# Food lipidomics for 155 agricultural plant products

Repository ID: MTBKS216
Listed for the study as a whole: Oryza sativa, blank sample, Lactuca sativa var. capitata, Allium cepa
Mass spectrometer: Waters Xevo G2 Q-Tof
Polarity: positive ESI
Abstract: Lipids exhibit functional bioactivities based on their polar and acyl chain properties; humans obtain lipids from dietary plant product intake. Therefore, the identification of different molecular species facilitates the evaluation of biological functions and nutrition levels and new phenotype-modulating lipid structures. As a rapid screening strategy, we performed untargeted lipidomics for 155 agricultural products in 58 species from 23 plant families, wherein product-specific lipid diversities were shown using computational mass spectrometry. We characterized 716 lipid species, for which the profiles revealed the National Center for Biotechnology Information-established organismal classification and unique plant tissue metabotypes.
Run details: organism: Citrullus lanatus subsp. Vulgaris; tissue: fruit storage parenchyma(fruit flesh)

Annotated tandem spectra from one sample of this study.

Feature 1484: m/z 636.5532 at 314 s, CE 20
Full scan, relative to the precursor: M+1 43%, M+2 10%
# + [0-5%]
466.9044
# ++ [5-25%]
109.0995 [C8H13+] / 121.1017 [C9H13+] / 185.1362 / 232.1654 / 245.2354 / 285.2711 / 338.2758 / 339.3130 / 341.2975 / 592.6630 / 603.5007 / 619.5283 [C39H71O5+]
# +++ [25-60%]
136.1168 / 337.2706 [C21H37O3+] / 339.2875 [C21H39O3+] / 602.5229
# ++++ [60-100%]
601.5148 [C39H69O4+]
Level 3: DG 18:1_18:2 | C39H70O5 | [M+NH4]+.

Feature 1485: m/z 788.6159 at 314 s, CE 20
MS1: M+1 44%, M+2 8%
# ++ [5-25%]
788.6116 [C44H87NO8P+ (precursor)]
# ++++ [60-100%]
184.0731 [C5H15NO4P+]
Lipid: PC 36:1 (C44H86NO8P, [M+H]+).

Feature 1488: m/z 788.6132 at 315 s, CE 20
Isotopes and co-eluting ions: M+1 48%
# ++ [5-25%]
185.0754 / 788.6136 [C44H87NO8P+ (precursor)]
# ++++ [60-100%]
184.0725 [C5H15NO4P+]
Level 3: PC 36:1 | C44H86NO8P | [M+H]+.

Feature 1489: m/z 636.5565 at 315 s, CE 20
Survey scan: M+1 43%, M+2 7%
# ++ [5-25%]
111.1141 / 121.0991 / 121.1076 / 137.0975 [C9H13O+] / 137.1301 / 275.2325 / 311.2793 / 335.2414 / 335.2621 / 339.2734 / 341.2972 / 603.4913 / 603.5192 / 619.5381
# +++ [25-60%]
337.2729 [C21H37O3+] / 339.2905 [C21H39O3+]
# ++++ [60-100%]
601.5236 [C39H69O4+] / 602.5198 [C38H68NO4+]
Composition C39H74NO5+; not identified further. Class: Glycerolipids.

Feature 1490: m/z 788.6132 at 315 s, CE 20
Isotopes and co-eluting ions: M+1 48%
# ++ [5-25%]
185.0767 / 788.6176 [C44H87NO8P+ (precursor)]
# ++++ [60-100%]
184.0736 [C5H15NO4P+]
Fragments are those of a phosphatidylcholine. Mass fits PC 36:1, C44H86NO8P, as [M+H]+.

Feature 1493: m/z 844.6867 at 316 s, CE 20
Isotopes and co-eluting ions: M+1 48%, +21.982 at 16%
# + [0-5%]
281.2670 / 659.6141 [C40H83O6+]
# ++ [5-25%]
262.2526 [C18H32N+] / 263.2461 / 280.2634 [C18H34NO+] / 298.2720 [C18H36NO2+] / 384.3892 / 646.6126 [C42H80NO3+] / 665.6594 [C47H85O+] / 666.6365 [C42H84NO4+] / 684.6349 [C45H82NO3+]
# +++ [25-60%]
665.6191 [C46H81O2+] / 683.6451
# ++++ [60-100%]
664.6198 [C42H82NO4+] / 682.6378 [C42H84NO5+]
Ion C48H94NO10+, likely [M+H]+ of C48H93NO10; structure open. Class: Sphingolipids.

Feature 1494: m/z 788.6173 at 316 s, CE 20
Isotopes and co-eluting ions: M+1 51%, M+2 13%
# ++ [5-25%]
104.0992 / 185.0797 [C9H13O4+] / 786.5770 / 788.6150 [C44H87NO8P+ (precursor)]
# ++++ [60-100%]
184.0727 [C5H15NO4P+]
Lipid: PC 36:1 (C44H86NO8P, [M+H]+). Only the total of carbons and double bonds is known.

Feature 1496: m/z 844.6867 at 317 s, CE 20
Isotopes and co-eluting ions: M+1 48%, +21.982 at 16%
# + [0-5%]
684.6577
# ++ [5-25%]
262.2529 [C18H32N+] / 263.2518 / 280.2596 / 281.2645 / 384.3866 [C24H50NO2+] / 628.5999 / 646.6151 [C42H80NO3+] / 647.6089 [C46H79O+] / 666.6404 [C42H84NO4+] / 684.6378
# +++ [25-60%]
665.6301 / 683.6345 [C46H83O3+]
# ++++ [60-100%]
664.6264 [C42H82NO4+] / 682.6345 [C42H84NO5+]
Ion C48H94NO10+, likely [M+H]+ of C48H93NO10; structure open. Class: Sphingolipids.

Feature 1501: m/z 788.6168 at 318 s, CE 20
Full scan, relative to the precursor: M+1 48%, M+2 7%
# + [0-5%]
689.2844
# ++ [5-25%]
185.0729 / 185.0829 / 788.6154 [C44H87NO8P+ (precursor)]
# ++++ [60-100%]
184.0722 [C5H15NO4P+]
Fragments are those of a phosphatidylcholine. Mass fits PC 36:1, C44H86NO8P, as [M+H]+.

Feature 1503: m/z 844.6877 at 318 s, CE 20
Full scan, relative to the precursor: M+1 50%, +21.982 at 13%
# + [0-5%]
99.8976 / 298.2806
# ++ [5-25%]
161.1235 / 262.2524 [C18H32N+] / 263.2482 / 280.2673 / 646.6212 / 664.5955 [C45H78NO2+] / 666.6237 [C45H80NO2+] / 682.5882 / 684.6515 [C42H86NO5+]
# +++ [25-60%]
665.6117 [C42H81O5+] / 665.6353 / 683.6402
# ++++ [60-100%]
664.6276 [C42H82NO4+] / 682.6375 [C42H84NO5+]
Ion C48H94NO10+, likely [M+H]+ of C48H93NO10; structure open. Class: Sphingolipids.

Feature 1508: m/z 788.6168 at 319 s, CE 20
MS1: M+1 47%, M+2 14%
# ++ [5-25%]
659.6182
# +++ [25-60%]
788.6079 [C44H87NO8P+ (precursor)]
# ++++ [60-100%]
184.0736 [C5H15NO4P+]
Level 3: PC 36:1 | C44H86NO8P | [M+H]+.

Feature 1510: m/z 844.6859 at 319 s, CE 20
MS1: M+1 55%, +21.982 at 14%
# + [0-5%]
384.3785 / 426.4007 / 684.6572 [C42H86NO5+]
# ++ [5-25%]
262.2484 / 262.2601 / 280.2557 / 280.2739 / 298.2750 [C18H36NO2+] / 384.4113 / 646.6205 [C42H80NO3+] / 664.5975 [C45H78NO2+] / 666.6299 / 683.6606 [C43H87O5+] / 684.6215
# +++ [25-60%]
665.6249 [C46H81O2+] / 683.6342
# ++++ [60-100%]
664.6276 [C42H82NO4+] / 682.6319 [C42H84NO5+]
Ion C48H94NO10+, likely [M+H]+ of C48H93NO10; structure open. Class: Sphingolipids.

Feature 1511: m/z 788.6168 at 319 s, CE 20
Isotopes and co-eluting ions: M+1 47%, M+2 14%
# ++ [5-25%]
185.0779 / 788.6210 [C44H87NO8P+ (precursor)]
# ++++ [60-100%]
184.0713 [C5H15NO4P+]
phosphatidylcholine; PC 36:1; C44H86NO8P; [M+H]+.

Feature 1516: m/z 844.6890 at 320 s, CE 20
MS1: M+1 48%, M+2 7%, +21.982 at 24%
# + [0-5%]
123.1222
# ++ [5-25%]
262.2546 [C18H32N+] / 263.2405 / 263.2508 / 280.2671 / 281.2651 / 298.2762 [C18H36NO2+] / 366.3645 / 384.3851 [C24H50NO2+] / 646.6176 [C42H80NO3+] / 647.6235 / 666.6420 [C42H84NO4+] / 683.6015 [C45H79O4+] / 684.6335 [C45H82NO3+]
# +++ [25-60%]
665.6321 / 683.6396
# ++++ [60-100%]
664.6246 [C42H82NO4+] / 682.6351 [C42H84NO5+]
Ion C48H94NO10+, likely [M+H]+ of C48H93NO10; structure open. Class: Sphingolipids.

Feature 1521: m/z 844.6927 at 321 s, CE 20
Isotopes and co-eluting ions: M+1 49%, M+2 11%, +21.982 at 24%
# ++ [5-25%]
245.2234 / 262.2439 / 262.2570 / 280.2577 / 280.2695 / 298.2550 [C21H32N+] / 298.2753 [C18H36NO2+] / 366.3737 [C24H48NO+] / 618.6011 / 647.6093 [C46H79O+] / 660.5939 / 664.5981 [C45H78NO2+] / 665.6581 [C47H85O+]
# +++ [25-60%]
665.6292 [C46H81O2+] / 683.6285 [C46H83O3+] / 683.6558 [C43H87O5+]
# ++++ [60-100%]
664.6312 [C42H82NO4+] / 682.6348 [C42H84NO5+]
Ion C48H94NO10+, likely [M+H]+ of C48H93NO10; structure open. Class: Sphingolipids.

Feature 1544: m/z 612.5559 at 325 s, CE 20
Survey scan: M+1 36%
# ++ [5-25%]
100.0760 [C5H10NO+] / 121.1012 [C9H13+] / 134.0963 [C9H12N+] / 143.0804 / 145.0954 / 149.1266 / 187.1451 / 209.1343 [C16H17+] / 234.1230 / 250.1717 / 257.2499 [C16H33O2+] / 272.1463 / 314.2831 [C22H36N+] / 578.5226
# +++ [25-60%]
339.2928 [C21H39O3+] / 340.2896 / 577.5159 [C37H69O4+]
# ++++ [60-100%]
313.2701
[M+NH4]+ of DG 16:0_18:1, C37H70O5 (rule-based lipid annotation).

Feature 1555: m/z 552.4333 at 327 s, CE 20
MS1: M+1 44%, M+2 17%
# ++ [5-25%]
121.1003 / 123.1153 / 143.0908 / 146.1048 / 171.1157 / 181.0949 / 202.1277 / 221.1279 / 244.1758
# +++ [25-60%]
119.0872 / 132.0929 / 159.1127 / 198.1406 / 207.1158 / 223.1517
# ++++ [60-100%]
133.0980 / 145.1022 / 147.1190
No confident match or formula.

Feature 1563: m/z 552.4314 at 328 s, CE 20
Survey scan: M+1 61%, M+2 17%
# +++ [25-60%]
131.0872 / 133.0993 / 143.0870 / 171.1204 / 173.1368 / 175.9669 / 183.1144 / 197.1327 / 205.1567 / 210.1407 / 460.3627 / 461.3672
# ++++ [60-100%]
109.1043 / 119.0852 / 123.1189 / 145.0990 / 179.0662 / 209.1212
Unknown.

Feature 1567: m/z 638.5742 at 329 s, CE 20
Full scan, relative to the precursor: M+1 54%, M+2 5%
# + [0-5%]
111.1177 [C8H15+] / 121.1063 / 311.2883 / 604.5599
# ++ [5-25%]
109.1003 [C8H13+] / 125.0997 / 265.2420 / 331.3321 / 340.2773 / 340.2958 / 341.2956 / 604.5416
# +++ [25-60%]
603.5330 [C39H71O4+]
# ++++ [60-100%]
339.2878 [C21H39O3+]
Fragments are those of a diacylglycerol. Mass fits DG 18:1_18:1, C39H72O5, as [M+NH4]+.

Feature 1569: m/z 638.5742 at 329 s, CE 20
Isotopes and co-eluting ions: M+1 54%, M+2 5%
# ++ [5-25%]
247.2405 [C18H31+] / 340.2837 [C20H38NO3+] / 341.2963 / 603.5433 / 604.5297 [C38H70NO4+] / 606.5410 [C38H72NO4+]
# ++++ [60-100%]
339.2873 [C21H39O3+]
Fragments are those of a diacylglycerol. Mass fits DG 18:1_18:1, C39H72O5, as [M+NH4]+.

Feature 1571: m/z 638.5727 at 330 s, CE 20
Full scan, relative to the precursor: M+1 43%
# + [0-5%]
136.1188 / 340.2760
# ++ [5-25%]
109.1015 [C8H13+] / 135.1131 / 265.2543 [C18H33O+] / 340.2959 / 603.5056 / 604.5325 [C38H70NO4+] / 604.5569
# +++ [25-60%]
603.5342 [C39H71O4+]
# ++++ [60-100%]
339.2887 [C21H39O3+]
Fragments are those of a diacylglycerol. Mass fits DG 18:1_18:1, C39H72O5, as [M+NH4]+.

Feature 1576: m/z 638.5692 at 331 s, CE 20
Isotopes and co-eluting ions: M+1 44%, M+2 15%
# + [0-5%]
121.0973 / 121.1058 / 247.2520 / 603.4798
# ++ [5-25%]
135.1204 / 265.2517 [C18H33O+] / 340.2827 [C20H38NO3+] / 340.2979 [C24H38N+] / 341.2958 / 603.5117 / 603.5369 [C39H71O4+] / 604.5142 / 604.5385
# ++++ [60-100%]
339.2908 [C21H39O3+]
Lipid: DG 18:1_18:1 (C39H72O5, [M+NH4]+).

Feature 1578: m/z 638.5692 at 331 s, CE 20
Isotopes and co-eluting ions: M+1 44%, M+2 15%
# ++ [5-25%]
109.1060 / 121.1015 [C9H13+] / 332.8633 / 341.2786 / 604.5348 [C38H70NO4+]
# +++ [25-60%]
340.2912 / 603.5393 [C39H71O4+]
# ++++ [60-100%]
339.2875 [C21H39O3+]
Level 3: DG 18:1_18:1 | C39H72O5 | [M+NH4]+. Chain lengths come from the fragments; sn-positions and double-bond positions are open.

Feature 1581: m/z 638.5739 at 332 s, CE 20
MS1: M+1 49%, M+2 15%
# + [0-5%]
165.1554 / 265.2578 / 340.2747 / 604.5145
# ++ [5-25%]
121.1023 [C9H13+] / 135.1149 / 311.2943 [C20H39O2+] / 339.2449 / 604.5445
# +++ [25-60%]
340.2934 / 603.5307 [C39H71O4+]
# ++++ [60-100%]
339.2875 [C21H39O3+]
Head-group and chain ions give diacylglycerol: DG 18:1_18:1, C39H72O5, [M+NH4]+.

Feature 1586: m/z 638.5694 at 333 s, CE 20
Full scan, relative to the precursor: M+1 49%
# + [0-5%]
311.2911 [C20H39O2+]
# ++ [5-25%]
109.0989 / 123.1144 / 189.1696 / 266.2668 / 337.2714 [C21H37O3+] / 339.2522 [C20H35O4+] / 341.2975 / 603.5930 / 605.5424
# +++ [25-60%]
603.5342 [C39H71O4+] / 604.5328 [C38H70NO4+]
# ++++ [60-100%]
339.2872 [C21H39O3+]
Composition C39H76NO5+; not identified further. Class: Glycerolipids.

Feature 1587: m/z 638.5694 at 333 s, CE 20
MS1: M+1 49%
# + [0-5%]
121.0963 / 121.1022 [C9H13+] / 149.1348 / 247.2471 / 312.2676 [C22H34N+] / 337.2715 [C21H37O3+] / 497.4341
# ++ [5-25%]
109.1000 [C8H13+] / 265.2486 / 340.2540 / 341.3085 / 343.2935 / 585.0424 / 603.5678 / 604.5320 [C38H70NO4+]
# +++ [25-60%]
340.2945 / 603.5250
# ++++ [60-100%]
339.2880 [C21H39O3+]
Composition C39H76NO5+; not identified further. Class: Glycerolipids.

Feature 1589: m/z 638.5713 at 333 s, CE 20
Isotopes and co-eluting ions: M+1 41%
# + [0-5%]
109.1045 / 189.1582
# ++ [5-25%]
121.1011 [C9H13+] / 135.1169 [C10H15+] / 141.1290 [C9H17O+] / 151.1488 [C11H19+] / 265.2491 / 340.2802 / 340.2969 / 341.3022 [C21H41O3+] / 342.2948 / 604.5141 / 604.5445 / 605.5400
# +++ [25-60%]
337.2672
# ++++ [60-100%]
339.2891 [C21H39O3+] / 603.5295 [C39H71O4+]
DG 18:1_18:1, C39H72O5, [M+NH4]+; diacylglycerol by its class-specific fragments.

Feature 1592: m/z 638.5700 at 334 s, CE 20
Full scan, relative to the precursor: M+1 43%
# ++ [5-25%]
107.0661 / 107.0864 [C8H11+] / 121.0960 / 121.1047 / 135.1260 / 139.1099 / 247.2334 / 263.2354 [C18H31O+] / 265.2592 / 337.2585 / 337.2784 / 341.3030 [C21H41O3+] / 342.3007 [C20H40NO3+] / 604.5056
# +++ [25-60%]
340.2920 / 604.5391
# ++++ [60-100%]
339.2913 [C21H39O3+] / 603.5363 [C39H71O4+]
Composition C39H76NO5+; not identified further. Class: Glycerolipids.

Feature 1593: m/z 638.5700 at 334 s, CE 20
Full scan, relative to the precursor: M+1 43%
# + [0-5%]
337.2511 [C24H33O+]
# ++ [5-25%]
265.2536 [C18H33O+] / 268.2761 / 311.2862 / 337.2754 [C21H37O3+] / 340.2979 / 341.2983 / 341.3123 / 342.3129 / 605.5244
# +++ [25-60%]
339.2805 / 339.2972 / 604.5331 [C38H70NO4+]
# ++++ [60-100%]
603.5378 [C39H71O4+]
Composition C39H76NO5+; not identified further. Class: Glycerolipids.
